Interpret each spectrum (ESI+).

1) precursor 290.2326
peak 259.1905 / 100 (C14H27O4+ loss of CH5N); peak 161.0809 / 30 (C7H13O4+ loss of C8H19N); peak 163.1483 / 28 (C12H19+ loss of C3H13NO4); peak 181.1587 / 19 (C12H21O+ loss of C3H11NO3); peak 173.1325 / 14 (C13H17+ loss of C2H15NO4); peak 143.0704 / 9 (C7H11O3+ loss of C8H21NO); peak 191.1430 / 7 (C13H19O+ loss of C2H13NO3); peak 213.1850 / 7 (C13H25O2+ loss of C2H7NO2); peak 111.0442 / 6 (C6H7O2+ loss of C9H25NO2); peak 129.0548 / 6 (C6H9O3+ loss of C9H23NO); peak 273.2061 / 5 (C15H29O4+ loss of NH3); peak 81.0699 / 5 (C6H9+); peak 115.0755 / 5 (C6H11O2+ loss of C9H21NO2); peak 107.0857 / 5 (C8H11+ loss of C7H21NO4); peak 209.1544 / 5 (C13H21O2+ loss of C2H11NO2); peak 95.0857 / 4 (C7H11+ loss of C8H21NO4); peak 147.0648 / 4; peak 97.1013 / 3; peak 83.0856 / 3; peak 121.1011 / 3; peak 241.1802 / 3; peak 227.1648 / 3; peak 135.1171 / 3; peak 97.0649 / 3; peak 109.1013 / 3; peak 57.0702 / 3; peak 71.0855 / 2; peak 92.9870 / 2
ID: Composition C15H32NO4+; not identified further. Class: Fatty Acyls. Estimated probability 1.00. Elutes at 22.9 min.

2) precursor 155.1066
peak 109.1013 / 100 (C8H13+ loss of CH2O2); peak 95.0856 / 72 (C7H11+ loss of C2H4O2); peak 155.1066 / 38 (C9H15O2+ (precursor)); peak 137.0963 / 34 (C9H13O+ loss of H2O); peak 67.0544 / 33 (C5H7+ loss of C4H8O2); peak 81.0700 / 28 (C6H9+ loss of C3H6O2); peak 119.0855 / 14 (C9H11+ loss of 2 H2O); peak 93.0700 / 10 (C7H9+ loss of C2H6O2); peak 95.0490 / 10 (C6H7O+ loss of C3H8O); peak 127.0754 / 10 (C7H11O2+ loss of C2H4); peak 127.1117 / 9 (C8H15O+ loss of CO); peak 109.0650 / 9 (C7H9O+ loss of C2H6O); peak 137.1324 / 9; peak 57.0337 / 8 (C3H5O+ loss of C6H10O); peak 71.0491 / 7 (C4H7O+ loss of C5H8O); peak 97.0648 / 7 (C6H9O+ loss of C3H6O); peak 104.9545 / 6; peak 57.0701 / 6 (C4H9+ loss of C5H6O2); peak 80.1065 / 5; peak 146.8319 / 5; peak 69.0700 / 5 (C5H9+ loss of C4H6O2)
ID: Likely formula C9H14O2 ([M+H]+, ion C9H15O2+). Estimated probability 0.81. Elutes at 22.9 min.
Chance of each structure for C9H14O2 [M+H]+: 18% 5-pent-1-enyloxolan-2-one, CCCC=CC1CCC(=O)O1 | 82% other

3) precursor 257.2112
peak 197.1901 / 100 (C13H25O+ loss of C2H4O2); peak 225.1850 / 57 (C14H25O2+ loss of CH4O); peak 257.2112 / 43 (C15H29O3+ (precursor)); peak 95.0856 / 22 (C7H11+ loss of C8H18O3); peak 189.1638 / 20 (C14H21+ loss of CH8O3); peak 123.1169 / 18 (C9H15+ loss of C6H14O3); peak 109.1012 / 17 (C8H13+ loss of C7H16O3); peak 207.1746 / 16 (C14H23O+ loss of CH6O2); peak 99.0805 / 16 (C6H11O+ loss of C9H18O2); peak 97.1013 / 15 (C7H13+ loss of C8H16O3); peak 85.0649 / 15 (C5H9O+ loss of C10H20O2); peak 81.0700 / 13 (C6H9+ loss of C9H20O3); peak 203.1796 / 12 (C15H23+ loss of 3 H2O); peak 69.0701 / 12 (C5H9+ loss of C10H20O3); peak 83.0856 / 12 (C6H11+ loss of C9H18O3); peak 121.1012 / 11 (C9H13+ loss of C6H16O3); peak 211.2060 / 9 (C14H27O+ loss of CH2O2); peak 57.0702 / 9 (C4H9+); peak 147.1172 / 9; peak 111.1170 / 8 (C8H15+ loss of C7H14O3); peak 137.1328 / 8 (C10H17+ loss of C5H12O3); peak 179.1797 / 8 (C13H23+ loss of C2H6O3); peak 133.1014 / 7 (C10H13+ loss of C5H16O3); peak 71.0857 / 7 (C5H11+ loss of C10H18O3); peak 193.1957 / 7 (C14H25+ loss of CH2O2 + H2O); peak 107.0857 / 7 (C8H11+ loss of C7H18O3); peak 221.1904 / 7 (C15H25O+ loss of 2 H2O); peak 165.1643 / 7 (C12H21+ loss of C3H8O3)
ID: Composition C15H29O3+; not identified further. Estimated probability 1.00. Elutes at 23.0 min.

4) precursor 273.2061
peak 259.1907 / 100 (C14H27O4+ loss of CH2); peak 163.1482 / 74 (C12H19+ loss of C3H10O4); peak 181.1588 / 47 (C12H21O+ loss of C3H8O3); peak 173.1326 / 28 (C13H17+ loss of C2H12O4); peak 161.0810 / 20 (C7H13O4+ loss of C8H16); peak 95.0856 / 17 (C7H11+ loss of C8H18O4); peak 121.1013 / 15 (C9H13+ loss of C6H16O4); peak 107.0858 / 15 (C8H11+ loss of C7H18O4); peak 213.1850 / 15 (C13H25O2+ loss of C2H4O2); peak 115.0754 / 15 (C6H11O2+ loss of C9H18O2); peak 83.0856 / 14 (C6H11+ loss of C9H18O4); peak 97.1014 / 13 (C7H13+ loss of C8H16O4); peak 143.0704 / 13 (C7H11O3+ loss of C8H18O); peak 81.0699 / 12 (C6H9+ loss of C9H20O4); peak 111.0442 / 11 (C6H7O2+ loss of C9H22O2); peak 97.0649 / 10 (C6H9O+ loss of C9H20O3); peak 129.0547 / 10 (C6H9O3+ loss of C9H20O); peak 135.1172 / 9 (C10H15+ loss of C5H14O4); peak 111.0805 / 8 (C7H11O+ loss of C8H18O3); peak 191.1433 / 8 (C13H19O+ loss of C2H10O3); peak 209.1539 / 6 (C13H21O2+ loss of C2H8O2); peak 57.0702 / 6 (C4H9+); peak 147.0654 / 6 (C6H11O4+ loss of C9H18); peak 125.0964 / 6 (C8H13O+ loss of C7H16O3); peak 149.1324 / 6 (C11H17+ loss of C4H12O4); peak 93.0701 / 6 (C7H9+ loss of C8H20O4); peak 69.0701 / 5 (C5H9+); peak 109.1013 / 5 (C8H13+ loss of C7H16O4)
ID: Likely formula C15H28O4 ([M+H]+, ion C15H29O4+). Class: Fatty Acyls. Estimated probability 0.99. Elutes at 23.1 min.

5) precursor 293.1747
peak 163.0390 / 100 (C9H7O3+ loss of C8H18O); peak 149.0235 / 76 (C8H5O3+ loss of C9H20O); peak 261.1484 / 53 (C16H21O3+ loss of CH4O); peak 293.1723 / 26 (C17H25O4+ (precursor)); peak 101.0598 / 21 (C5H9O2+ loss of C12H16O2); peak 57.0701 / 18 (C4H9+); peak 261.1856 / 10; peak 109.1012 / 9 (C8H13+ loss of C9H12O4); peak 275.2022 / 8; peak 145.1005 / 8 (C11H13+ loss of C6H12O4); peak 200.9028 / 7; peak 177.0908 / 6 (C11H13O2+ loss of C6H12O2); peak 93.8982 / 6; peak 69.0698 / 6 (C5H9+); peak 107.1473 / 6
ID: Likely formula C17H24O4 ([M+H]+, ion C17H25O4+). Class: Benzene and substituted derivatives. Estimated probability 0.97. Elutes at 23.1 min.
Chance of each structure for C17H24O4 [M+H]+: 30% CCCCCCCCOC(=O)c1ccccc1C(=O)OC | 70% other

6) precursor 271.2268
peak 257.2114 / 100 (C15H29O3+ loss of CH2); peak 203.1797 / 66 (C15H23+ loss of CH8O3); peak 193.1953 / 55 (C14H25+ loss of C2H6O3); peak 95.0856 / 52 (C7H11+ loss of C9H20O3); peak 113.0962 / 48 (C7H13O+ loss of C9H18O2); peak 109.1013 / 46 (C8H13+ loss of C8H18O3); peak 221.1902 / 44 (C15H25O+ loss of CH6O2); peak 239.2008 / 38 (C15H27O2+ loss of CH4O); peak 81.0700 / 36 (C6H9+ loss of C10H22O3); peak 123.1169 / 35 (C9H15+ loss of C7H16O3); peak 83.0855 / 30 (C6H11+ loss of C10H20O3); peak 97.1013 / 28 (C7H13+ loss of C9H18O3); peak 137.1327 / 26 (C10H17+ loss of C6H14O3); peak 211.2052 / 24 (C14H27O+ loss of C2H4O2); peak 85.1013 / 23 (C6H13+ loss of C10H18O3); peak 111.1169 / 23 (C8H15+ loss of C8H16O3); peak 121.1012 / 20 (C9H13+ loss of C7H18O3); peak 147.1169 / 19 (C11H15+ loss of C5H16O3); peak 133.1012 / 17 (C10H13+ loss of C6H18O3); peak 69.0700 / 16 (C5H9+); peak 99.0806 / 16 (C6H11O+ loss of C10H20O2); peak 179.1798 / 13 (C13H23+ loss of C3H8O3); peak 67.0543 / 13 (C5H7+); peak 161.1324 / 13; peak 71.0856 / 12 (C5H11+); peak 151.1120 / 12; peak 217.9199 / 11; peak 57.0702 / 11 (C4H9+)
ID: Composition C16H31O3+; not identified further. Class: Fatty Acyls. Estimated probability 1.00. Elutes at 23.1 min.

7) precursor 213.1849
peak 163.1482 / 100 (C12H19+ loss of CH6O2); peak 181.1588 / 46 (C12H21O+ loss of CH4O); peak 83.0856 / 38 (C6H11+ loss of C7H14O2); peak 97.1012 / 28 (C7H13+ loss of C6H12O2); peak 107.0855 / 27 (C8H11+ loss of C5H14O2); peak 121.1013 / 25; peak 81.0700 / 20 (C6H9+ loss of C7H16O2); peak 69.0701 / 16 (C5H9+ loss of C8H16O2); peak 213.1847 / 15 (C13H25O2+ (precursor)); peak 97.0649 / 14 (C6H9O+ loss of C7H16O); peak 111.0805 / 14 (C7H11O+ loss of C6H14O); peak 95.0855 / 14 (C7H11+ loss of C6H14O2); peak 135.1171 / 11 (C10H15+ loss of C3H10O2); peak 93.0700 / 9 (C7H9+ loss of C6H16O2); peak 57.0702 / 9 (C4H9+ loss of C9H16O2); peak 55.0546 / 9 (C4H7+ loss of C9H18O2); peak 109.1012 / 8 (C8H13+ loss of C5H12O2); peak 125.0961 / 7 (C8H13O+ loss of C5H12O); peak 123.1169 / 6 (C9H15+ loss of C4H10O2); peak 139.1116 / 6 (C9H15O+ loss of C4H10O); peak 85.0647 / 6 (C5H9O+ loss of C8H16O); peak 153.0910 / 5; peak 67.0545 / 5 (C5H7+ loss of C8H18O2); peak 139.1483 / 4 (C10H19+ loss of C3H6O2); peak 157.1013 / 4; peak 85.1012 / 4; peak 71.0858 / 4; peak 79.0545 / 4
ID: Composition C13H25O2+; not identified further. Estimated probability 1.00. Elutes at 23.1 min.
Chance of each structure for C13H26O3 [M+H-H2O]+: 7% methyl 5-hydroxydodecanoate, CCCCCCCC(O)CCCC(=O)OC | 5% methyl 10-hydroxydodecanoate, CCC(O)CCCCCCCCC(=O)OC | 3% methyl 4-hydroxydodecanoate, CCCCCCCCC(O)CCC(=O)OC | 85% other

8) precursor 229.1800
peak 215.1643 / 100 (C12H23O3+ loss of CH2); peak 95.0855 / 95 (C7H11+ loss of C6H14O3); peak 109.1011 / 62 (C8H13+ loss of C5H12O3); peak 151.1481 / 52 (C11H19+ loss of C2H6O3); peak 211.1479 / 47; peak 57.0701 / 41 (C4H9+ loss of C9H16O3); peak 161.1327 / 40 (C12H17+ loss of CH8O3); peak 83.0855 / 38 (C6H11+ loss of C7H14O3); peak 179.1434 / 33 (C12H19O+ loss of CH6O2); peak 81.0699 / 32 (C6H9+ loss of C7H16O3); peak 197.1542 / 30 (C12H21O2+ loss of CH4O); peak 215.1279 / 27; peak 211.1338 / 27; peak 229.1798 / 27 (C13H25O3+ (precursor)); peak 141.0907 / 26 (C8H13O2+ loss of C5H12O); peak 85.0649 / 25 (C5H9O+ loss of C8H16O2); peak 133.1013 / 24 (C10H13+ loss of C3H12O3); peak 179.1073 / 24; peak 147.1170 / 23 (C11H15+ loss of C2H10O3); peak 71.0856 / 23 (C5H11+ loss of C8H14O3); peak 167.9798 / 23; peak 69.0701 / 22 (C5H9+ loss of C8H16O3); peak 121.1007 / 22 (C9H13+ loss of C4H12O3); peak 133.8257 / 20
ID: Likely formula C13H24O3 ([M+H]+, ion C13H25O3+). Estimated probability 0.92. Elutes at 23.2 min.

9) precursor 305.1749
peak 305.1746 / 100 (C18H25O4+ (precursor)); peak 231.1383 / 16 (C15H19O2+ loss of C3H6O2); peak 290.1518 / 12 (C17H22O4+•); peak 203.1435 / 5 (C14H19O+ loss of C4H6O3); peak 238.1885 / 3; peak 221.8229 / 2; peak 189.1280 / 2 (C13H17O+ loss of C5H8O3); peak 187.1486 / 2 (C14H19+ loss of C4H6O4); peak 274.2089 / 2; peak 213.1284 / 2 (C15H17O+ loss of C3H8O3); peak 149.1327 / 2 (C11H17+ loss of C7H8O4); peak 206.1621 / 2; peak 264.1690 / 2; peak 175.0757 / 2 (C11H11O2+ loss of C7H14O2); peak 249.1849 / 2 (C16H25O2+ loss of C2O2); peak 273.1866 / 2; peak 175.1485 / 1 (C13H19+ loss of C5H6O4); peak 245.1163 / 1; peak 111.1166 / 1 (C8H15+ loss of C10H10O4); peak 146.8624 / 1; peak 118.0837 / 1; peak 95.9053 / 1
ID: Composition C18H25O4+; not identified further. Estimated probability 0.91. Elutes at 23.2 min.

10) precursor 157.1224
peak 69.0701 / 100 (C5H9+ loss of C4H8O2); peak 139.1120 / 76 (C9H15O+ loss of H2O); peak 97.1014 / 73 (C7H13+ loss of C2H4O2); peak 121.1012 / 54 (C9H13+ loss of 2 H2O); peak 139.0754 / 54; peak 111.0805 / 52 (C7H11O+ loss of C2H6O); peak 97.0648 / 49 (C6H9O+ loss of C3H8O); peak 93.0700 / 43 (C7H9+ loss of C2H8O2); peak 55.0545 / 32 (C4H7+ loss of C5H10O2); peak 81.0699 / 31 (C6H9+ loss of C3H8O2); peak 111.1169 / 29 (C8H15+ loss of CH2O2); peak 157.1223 / 28 (C9H17O2+ (precursor)); peak 95.0856 / 26 (C7H11+ loss of C2H6O2); peak 83.0855 / 25 (C6H11+ loss of C3H6O2); peak 79.0542 / 15 (C6H7+ loss of C3H10O2); peak 83.0491 / 12 (C5H7O+ loss of C4H10O); peak 96.0437 / 8; peak 124.0225 / 8; peak 55.0183 / 8 (C3H3O+ loss of C6H14O); peak 69.0461 / 7
ID: Likely formula C9H16O2 ([M+H]+, ion C9H17O2+). Class: Lactones. Estimated probability 0.94. Elutes at 23.2 min.
Chance of each structure for C9H16O2 [M+H]+: 3% Hept-trans-2-en-1-yl acetate, CCCCC=CCOC(C)=O | 3% hex-2-en-1-yl propanoate, CCCC=CCOC(=O)CC | 3% Delta-nonalactone, CCCCC1CCCC(=O)O1 | 3% Allyl hexanoate, C=CCOC(=O)CCCCC | 88% other

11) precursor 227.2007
peak 177.1641 / 100 (C13H21+ loss of CH6O2); peak 195.1745 / 67 (C13H23O+ loss of CH4O); peak 135.1170 / 46; peak 97.1013 / 41 (C7H13+ loss of C7H14O2); peak 121.1014 / 39 (C9H13+ loss of C5H14O2); peak 83.0857 / 37 (C6H11+ loss of C8H16O2); peak 95.0857 / 35 (C7H11+ loss of C7H16O2); peak 69.0701 / 32 (C5H9+ loss of C9H18O2); peak 111.1168 / 24 (C8H15+ loss of C6H12O2); peak 227.2009 / 24 (C14H27O2+ (precursor)); peak 153.1276 / 22 (C10H17O+ loss of C4H10O); peak 107.0857 / 21 (C8H11+ loss of C6H16O2); peak 167.1067 / 17; peak 191.1803 / 17 (C14H23+ loss of 2 H2O); peak 81.0699 / 15 (C6H9+ loss of C8H18O2); peak 109.1013 / 14 (C8H13+ loss of C6H14O2); peak 57.0702 / 13 (C4H9+ loss of C10H18O2); peak 149.1331 / 13 (C11H17+ loss of C3H10O2); peak 123.1170 / 12 (C9H15+ loss of C5H12O2); peak 55.0546 / 12 (C4H7+ loss of C10H20O2); peak 123.9985 / 11; peak 93.0701 / 11 (C7H9+ loss of C7H18O2); peak 123.0810 / 11 (C8H11O+ loss of C6H16O); peak 132.9773 / 11; peak 182.0765 / 10; peak 71.0858 / 10 (C5H11+ loss of C9H16O2); peak 139.1113 / 10 (C9H15O+ loss of C5H12O); peak 179.1412 / 10
ID: Composition C14H27O2+; not identified further. Estimated probability 1.00. Elutes at 23.2 min.

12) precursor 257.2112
peak 165.1640 / 100 (C12H21+ loss of C3H8O3); peak 225.1853 / 45 (C14H25O2+ loss of CH4O); peak 207.1745 / 44 (C14H23O+ loss of CH6O2); peak 109.1013 / 34 (C8H13+ loss of C7H16O3); peak 189.1640 / 31 (C14H21+ loss of CH8O3); peak 95.0857 / 30 (C7H11+ loss of C8H18O3); peak 217.1279 / 29; peak 197.1904 / 29 (C13H25O+ loss of C2H4O2); peak 163.1484 / 19 (C12H19+ loss of C3H10O3); peak 81.0700 / 17 (C6H9+ loss of C9H20O3); peak 239.2010 / 15 (C15H27O2+ loss of H2O); peak 69.0701 / 15 (C5H9+ loss of C10H20O3); peak 179.1794 / 15 (C13H23+ loss of C2H6O3); peak 123.1170 / 14 (C9H15+ loss of C6H14O3); peak 111.1168 / 11 (C8H15+ loss of C7H14O3); peak 133.1014 / 11 (C10H13+ loss of C5H16O3); peak 147.1171 / 10; peak 217.1171 / 10; peak 137.0965 / 9 (C9H13O+ loss of C6H16O2); peak 243.1969 / 9; peak 83.0856 / 8 (C6H11+ loss of C9H18O3); peak 85.1013 / 8 (C6H13+ loss of C9H16O3); peak 135.1170 / 8 (C10H15+ loss of C5H14O3); peak 161.1323 / 8 (C12H17+ loss of C3H12O3); peak 135.8434 / 7; peak 92.0751 / 7; peak 179.1709 / 7; peak 149.1324 / 6
ID: Composition C15H29O3+; not identified further. Estimated probability 1.00. Elutes at 23.4 min.

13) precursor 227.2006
peak 177.1640 / 100 (C13H21+ loss of CH6O2); peak 195.1748 / 54 (C13H23O+ loss of CH4O); peak 121.1012 / 35 (C9H13+ loss of C5H14O2); peak 95.0857 / 33 (C7H11+ loss of C7H16O2); peak 135.1170 / 28; peak 97.1012 / 26 (C7H13+ loss of C7H14O2); peak 69.0700 / 21 (C5H9+ loss of C9H18O2); peak 83.0856 / 20 (C6H11+ loss of C8H16O2); peak 227.2008 / 18 (C14H27O2+ (precursor)); peak 107.0857 / 18 (C8H11+ loss of C6H16O2); peak 109.1012 / 18 (C8H13+ loss of C6H14O2); peak 111.1170 / 16 (C8H15+ loss of C6H12O2); peak 93.0700 / 15 (C7H9+ loss of C7H18O2); peak 81.0699 / 14 (C6H9+ loss of C8H18O2); peak 125.0965 / 12 (C8H13O+ loss of C6H14O); peak 55.0546 / 11 (C4H7+ loss of C10H20O2); peak 111.0805 / 10 (C7H11O+ loss of C7H16O); peak 99.0805 / 9 (C6H11O+ loss of C8H16O); peak 209.1536 / 8; peak 149.1328 / 8 (C11H17+ loss of C3H10O2); peak 139.1124 / 8 (C9H15O+ loss of C5H12O); peak 57.0702 / 7 (C4H9+ loss of C10H18O2); peak 153.1272 / 7 (C10H17O+ loss of C4H10O); peak 136.9356 / 6; peak 74.0834 / 6; peak 156.0362 / 6; peak 209.1656 / 6; peak 55.9647 / 5
ID: Composition C14H27O2+; not identified further. Class: Fatty Acyls. Estimated probability 1.00. Elutes at 23.5 min.

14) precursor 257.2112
peak 165.1638 / 100 (C12H21+ loss of C3H8O3); peak 189.1644 / 94 (C14H21+ loss of CH8O3); peak 225.1850 / 94 (C14H25O2+ loss of CH4O); peak 109.1012 / 82 (C8H13+ loss of C7H16O3); peak 81.0700 / 72 (C6H9+ loss of C9H20O3); peak 69.0702 / 62 (C5H9+ loss of C10H20O3); peak 95.0858 / 55 (C7H11+ loss of C8H18O3); peak 83.0857 / 52 (C6H11+ loss of C9H18O3); peak 183.1749 / 50 (C12H23O+ loss of C3H6O2); peak 133.1012 / 50 (C10H13+ loss of C5H16O3); peak 197.1909 / 46 (C13H25O+ loss of C2H4O2); peak 173.9932 / 45; peak 207.1750 / 44 (C14H23O+ loss of CH6O2); peak 107.0856 / 43 (C8H11+ loss of C7H18O3); peak 56.9519 / 42; peak 236.7951 / 41; peak 140.9339 / 38; peak 54.0101 / 37; peak 146.9829 / 35
ID: Composition C15H29O3+; not identified further. Estimated probability 0.97. Elutes at 23.7 min.

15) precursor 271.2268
peak 211.2058 / 100 (C14H27O+ loss of C2H4O2); peak 239.2007 / 74 (C15H27O2+ loss of CH4O); peak 271.2253 / 55 (C16H31O3+ (precursor)); peak 95.0856 / 31 (C7H11+ loss of C9H20O3); peak 221.1902 / 31 (C15H25O+ loss of CH6O2); peak 179.1795 / 25 (C13H23+ loss of C3H8O3); peak 155.1432 / 24 (C10H19O+ loss of C6H12O2); peak 137.1327 / 24 (C10H17+ loss of C6H14O3); peak 203.1796 / 23 (C15H23+ loss of CH8O3); peak 81.0699 / 22 (C6H9+ loss of C10H22O3); peak 109.1013 / 21 (C8H13+ loss of C8H18O3); peak 69.0700 / 20 (C5H9+); peak 97.1012 / 19 (C7H13+ loss of C9H18O3); peak 83.0855 / 19 (C6H11+ loss of C10H20O3); peak 133.1012 / 18 (C10H13+ loss of C6H18O3); peak 217.1954 / 18 (C16H25+ loss of 3 H2O); peak 123.1170 / 17 (C9H15+ loss of C7H16O3); peak 85.0648 / 17 (C5H9O+ loss of C11H22O2); peak 161.1325 / 16; peak 253.2166 / 16 (C16H29O2+ loss of H2O); peak 147.1170 / 14 (C11H15+ loss of C5H16O3); peak 57.0701 / 13 (C4H9+); peak 235.2057 / 13 (C16H27O+ loss of 2 H2O); peak 111.1169 / 13 (C8H15+ loss of C8H16O3); peak 207.2109 / 13 (C15H27+ loss of CH2O2 + H2O); peak 121.1012 / 13 (C9H13+ loss of C7H18O3); peak 175.1479 / 12 (C13H19+ loss of C3H12O3); peak 135.1169 / 10 (C10H15+ loss of C6H16O3)
ID: Composition C16H31O3+; not identified further. Estimated probability 1.00. Elutes at 23.8 min.

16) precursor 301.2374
peak 191.1792 / 100 (C14H23+ loss of C3H10O4); peak 209.1900 / 98 (C14H25O+ loss of C3H8O3); peak 241.2160 / 95 (C15H29O2+ loss of C2H4O2); peak 121.1013 / 56 (C9H13+ loss of C8H20O4); peak 217.1970 / 39; peak 217.1848 / 37; peak 287.2221 / 37 (C16H31O4+ loss of CH2); peak 135.1165 / 33 (C10H15+ loss of C7H18O4); peak 109.1013 / 33 (C8H13+ loss of C9H20O4); peak 95.0856 / 31 (C7H11+); peak 139.1117 / 27 (C9H15O+ loss of C8H18O3); peak 149.1326 / 27 (C11H17+ loss of C6H16O4); peak 107.9019 / 25; peak 286.0493 / 25; peak 130.9738 / 23; peak 134.9826 / 21; peak 108.0624 / 20; peak 125.0963 / 20 (C8H13O+ loss of C9H20O3); peak 64.9414 / 20; peak 123.1177 / 19 (C9H15+ loss of C8H18O4); peak 63.9750 / 19; peak 149.0964 / 18 (C10H13O+ loss of C7H20O3)
ID: Likely formula C17H32O4 ([M+H]+, ion C17H33O4+). Estimated probability 0.90. Elutes at 24.2 min.

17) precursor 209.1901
peak 209.1902 / 100 (C14H25O+ (precursor)); peak 191.1798 / 59 (C14H23+ loss of H2O); peak 135.1167 / 25 (C10H15+ loss of C4H10O); peak 109.1013 / 17 (C8H13+ loss of C6H12O); peak 149.1327 / 16 (C11H17+ loss of C3H8O); peak 69.0700 / 15 (C5H9+ loss of C9H16O); peak 121.1013 / 14 (C9H13+ loss of C5H12O); peak 107.0857 / 12 (C8H11+ loss of C6H14O); peak 97.0650 / 10 (C6H9O+ loss of C8H16); peak 55.0545 / 10 (C4H7+ loss of C10H18O); peak 83.0857 / 10 (C6H11+ loss of C8H14O); peak 81.0701 / 9 (C6H9+ loss of C8H16O); peak 93.0700 / 9 (C7H9+ loss of C7H16O); peak 111.1169 / 9 (C8H15+ loss of C6H10O); peak 95.0856 / 8 (C7H11+ loss of C7H14O); peak 97.1014 / 8 (C7H13+ loss of C7H12O); peak 169.9966 / 7; peak 163.1477 / 7 (C12H19+ loss of C2H6O); peak 137.8492 / 6; peak 118.9704 / 5; peak 56.9391 / 5; peak 54.9422 / 5
ID: Composition C14H25O+; not identified further. Class: Fatty Acyls. Estimated probability 1.00. Elutes at 24.3 min.

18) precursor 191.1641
peak 59.0494 / 100 (C3H7O+ loss of C7H16O2); peak 57.0702 / 14 (C4H9+ loss of C6H14O3); peak 121.1012 / 11 (C9H13+ loss of CH10O3); peak 89.0598 / 9 (C4H9O2+ loss of C6H14O); peak 135.1167 / 9; peak 66.0704 / 5
ID: Likely formula C10H22O3 ([M+H]+, ion C10H23O3+). Class: Organooxygen compounds. Estimated probability 0.98. Elutes at 24.5 min.

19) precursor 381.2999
peak 381.3000 / 100 (C23H41O4+ (precursor)); peak 95.0856 / 24 (C7H11+); peak 69.0700 / 19 (C5H9+); peak 83.0856 / 16 (C6H11+); peak 97.1012 / 15 (C7H13+); peak 265.2527 / 15 (C18H33O+ loss of C5H8O3); peak 81.0699 / 15 (C6H9+); peak 135.1170 / 12 (C10H15+); peak 109.1013 / 11 (C8H13+); peak 121.1013 / 11 (C9H13+); peak 67.0544 / 8 (C5H7+); peak 55.0546 / 7 (C4H7+); peak 123.1168 / 6 (C9H15+); peak 111.1166 / 6 (C8H15+); peak 93.0700 / 5 (C7H9+); peak 247.2422 / 5 (C18H31+ loss of C5H10O4); peak 149.1327 / 4 (C11H17+); peak 107.0856 / 4 (C8H11+); peak 151.1484 / 3 (C11H19+); peak 57.0702 / 3 (C4H9+); peak 163.1483 / 3 (C12H19+); peak 165.1635 / 3 (C12H21+); peak 79.0543 / 3 (C6H7+); peak 218.7593 / 3; peak 71.0856 / 2 (C5H11+); peak 85.0647 / 2 (C5H9O+); peak 57.0338 / 2 (C3H5O+); peak 97.0651 / 2 (C6H9O+)
ID: Composition C23H41O4+; not identified further. Class: Glycerolipids. Estimated probability 1.00. Elutes at 24.8 min.

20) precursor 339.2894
peak 339.2895 / 100 (C21H39O3+ (precursor)); peak 69.0700 / 12 (C5H9+); peak 83.0856 / 12 (C6H11+); peak 95.0856 / 11 (C7H11+); peak 97.1012 / 9 (C7H13+); peak 109.1012 / 8 (C8H13+); peak 81.0699 / 7 (C6H9+); peak 121.1012 / 6 (C9H13+); peak 135.1170 / 5 (C10H15+); peak 265.2533 / 5 (C18H33O+ loss of C3H6O2); peak 149.1327 / 4 (C11H17+ loss of C10H22O3); peak 55.0546 / 4 (C4H7+); peak 67.0544 / 4 (C5H7+); peak 107.0854 / 4 (C8H11+); peak 111.1168 / 3 (C8H15+); peak 57.0337 / 3 (C3H5O+); peak 57.0702 / 3 (C4H9+); peak 71.0856 / 3 (C5H11+); peak 123.1169 / 2 (C9H15+); peak 85.1012 / 2 (C6H13+); peak 247.2424 / 2 (C18H31+ loss of C3H8O3); peak 111.0804 / 2 (C7H11O+); peak 93.0700 / 2 (C7H9+); peak 97.0649 / 2 (C6H9O+); peak 71.0492 / 1 (C4H7O+); peak 163.1484 / 1 (C12H19+ loss of C9H20O3); peak 151.1480 / 1 (C11H19+ loss of C10H20O3); peak 153.1272 / 1 (C10H17O+ loss of C11H22O2)
ID: Composition C21H39O3+; not identified further. Estimated probability 1.00. Elutes at 24.8 min.

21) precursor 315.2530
peak 301.2375 / 100 (C17H33O4+ loss of CH2); peak 205.1953 / 34 (C15H25+ loss of C3H10O4); peak 223.2059 / 27 (C15H27O+ loss of C3H8O3); peak 135.1169 / 15 (C10H15+ loss of C8H20O4); peak 95.0856 / 14 (C7H11+); peak 109.1013 / 13 (C8H13+); peak 121.1013 / 13 (C9H13+ loss of C9H22O4); peak 251.2007 / 12 (C16H27O2+ loss of C2H8O2); peak 149.1327 / 12 (C11H17+ loss of C7H18O4); peak 81.0700 / 11 (C6H9+); peak 255.2319 / 11 (C16H31O2+ loss of C2H4O2); peak 123.1170 / 9 (C9H15+ loss of C9H20O4); peak 215.1798 / 8 (C16H23+ loss of C2H12O4); peak 83.0857 / 7 (C6H11+); peak 97.1013 / 7 (C7H13+); peak 233.1904 / 6 (C16H25O+ loss of C2H10O3); peak 107.0855 / 5 (C8H11+); peak 69.0701 / 5 (C5H9+); peak 111.0806 / 5 (C7H11O+); peak 93.0701 / 4 (C7H9+); peak 97.0649 / 4 (C6H9O+); peak 133.1013 / 4 (C10H13+ loss of C8H22O4); peak 67.0544 / 4; peak 269.2117 / 4; peak 125.0963 / 4; peak 139.1120 / 3; peak 111.1170 / 3; peak 163.1485 / 3
ID: Likely formula C18H34O4 ([M+H]+, ion C18H35O4+). Estimated probability 0.99. Elutes at 25.0 min.

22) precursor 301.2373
peak 301.2375 / 100 (C17H33O4+ (precursor)); peak 205.1953 / 59 (C15H25+ loss of C2H8O4); peak 223.2058 / 47 (C15H27O+ loss of C2H6O3); peak 95.0856 / 28 (C7H11+); peak 135.1169 / 27 (C10H15+ loss of C7H18O4); peak 109.1012 / 25 (C8H13+ loss of C9H20O4); peak 121.1013 / 24 (C9H13+ loss of C8H20O4); peak 149.1326 / 20 (C11H17+ loss of C6H16O4); peak 123.1169 / 18 (C9H15+ loss of C8H18O4); peak 81.0700 / 18 (C6H9+); peak 251.2006 / 18 (C16H27O2+ loss of CH6O2); peak 83.0856 / 17 (C6H11+); peak 287.2219 / 13 (C16H31O4+ loss of CH2); peak 255.2324 / 13 (C16H31O2+ loss of CH2O2); peak 69.0700 / 12 (C5H9+); peak 215.1794 / 12 (C16H23+ loss of CH10O4); peak 107.0857 / 11 (C8H11+ loss of C9H22O4); peak 97.1013 / 11 (C7H13+); peak 67.0544 / 10 (C5H7+); peak 125.0961 / 9 (C8H13O+ loss of C9H20O3); peak 153.1276 / 9 (C10H17O+ loss of C7H16O3); peak 139.1117 / 9 (C9H15O+ loss of C8H18O3); peak 93.0699 / 9 (C7H9+); peak 97.0649 / 8 (C6H9O+); peak 233.1906 / 8 (C16H25O+ loss of CH8O3); peak 163.1482 / 8 (C12H19+ loss of C5H14O4); peak 133.1012 / 7 (C10H13+ loss of C7H20O4); peak 111.1167 / 6 (C8H15+ loss of C9H18O4)
ID: Composition C17H33O4+; not identified further. Estimated probability 1.00. May be an in-source fragment of scan 21. Elutes at 25.0 min.

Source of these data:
Listed for the study as a whole: Synechococcus, environmental samples
Acquired on: Q Exactive HF
Preparation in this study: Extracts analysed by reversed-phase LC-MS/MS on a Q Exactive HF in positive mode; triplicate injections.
Study design: Interlaboratory comparison of LC-MS/MS analysis of marine dissolved organic matter (DOM) and an algae extract. Samples include an algae extract, a marine DOM sample, and mixtures of the two at different ratios, with QC mix and water blanks.
Material: marine dissolved organic matter
Method: positive mode LC-MS/MS, Q Exactive HF
Data set: DOM Interlab-LCMS 2021 - Lab24
Keywords: InterLab Study, DOM
MassIVE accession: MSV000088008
